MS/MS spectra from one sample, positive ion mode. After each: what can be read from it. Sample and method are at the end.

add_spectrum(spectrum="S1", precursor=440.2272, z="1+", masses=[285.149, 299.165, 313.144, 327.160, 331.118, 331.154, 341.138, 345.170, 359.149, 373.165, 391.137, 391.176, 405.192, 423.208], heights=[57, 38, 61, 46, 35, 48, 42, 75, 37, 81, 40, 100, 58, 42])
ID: Ion C22H34NO8+, likely [M+NH4]+ of C22H30O8; structure open. Confidence 0.98. Elutes at 501 s.
Annotated peaks: m/z 405.192 C22H29O7+ loss of H2O + NH3; m/z 391.176 C21H27O7+ loss of CH7NO; m/z 373.165 C21H25O6+ loss of CH9NO2; m/z 359.149 C20H23O6+ loss of C2H11NO2; m/z 345.170 C20H25O5+ loss of C2H9NO3; m/z 341.138 C20H21O5+ loss of C2H13NO3; m/z 331.154 C19H23O5+ loss of C3H11NO3; m/z 327.160 C20H23O4+ loss of C2H11NO4; m/z 313.144 C19H21O4+ loss of C3H13NO4; m/z 299.165 C19H23O3+ loss of C3H11NO5

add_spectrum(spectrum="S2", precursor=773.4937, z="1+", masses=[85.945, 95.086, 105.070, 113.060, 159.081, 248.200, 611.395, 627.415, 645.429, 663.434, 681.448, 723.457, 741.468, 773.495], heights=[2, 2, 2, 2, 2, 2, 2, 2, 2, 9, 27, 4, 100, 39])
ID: Not annotated. Elutes at 502 s.

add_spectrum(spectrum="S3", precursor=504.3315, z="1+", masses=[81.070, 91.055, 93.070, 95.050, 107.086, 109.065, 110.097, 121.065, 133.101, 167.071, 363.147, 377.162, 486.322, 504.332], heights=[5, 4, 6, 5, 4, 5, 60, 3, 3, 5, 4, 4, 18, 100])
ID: Composition C29H46NO6+; not identified further. Confidence 0.98. Elutes at 503 s.
Annotated peaks: m/z 504.332 precursor; m/z 486.322 C29H44NO5+ loss of H2O; m/z 167.071 C9H11O3+; m/z 133.101 C10H13+; m/z 121.065 C8H9O+; m/z 110.097 C7H12N+; m/z 109.065 C7H9O+; m/z 107.086 C8H11+; m/z 95.050 C6H7O+; m/z 93.070 C7H9+; m/z 91.055 C7H7+; m/z 81.070 C6H9+

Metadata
Source given for the study: environmental samples
Mass spectrometer: Q Exactive
Study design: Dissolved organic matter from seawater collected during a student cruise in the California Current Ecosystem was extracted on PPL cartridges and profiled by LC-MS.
Sample: extract: solid-phase extraction, PPL cartridge; setting: California Current Ecosystem, open ocean; material: seawater dissolved organic matter
Project: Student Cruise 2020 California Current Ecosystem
Keywords: DOM, Ocean, CCE
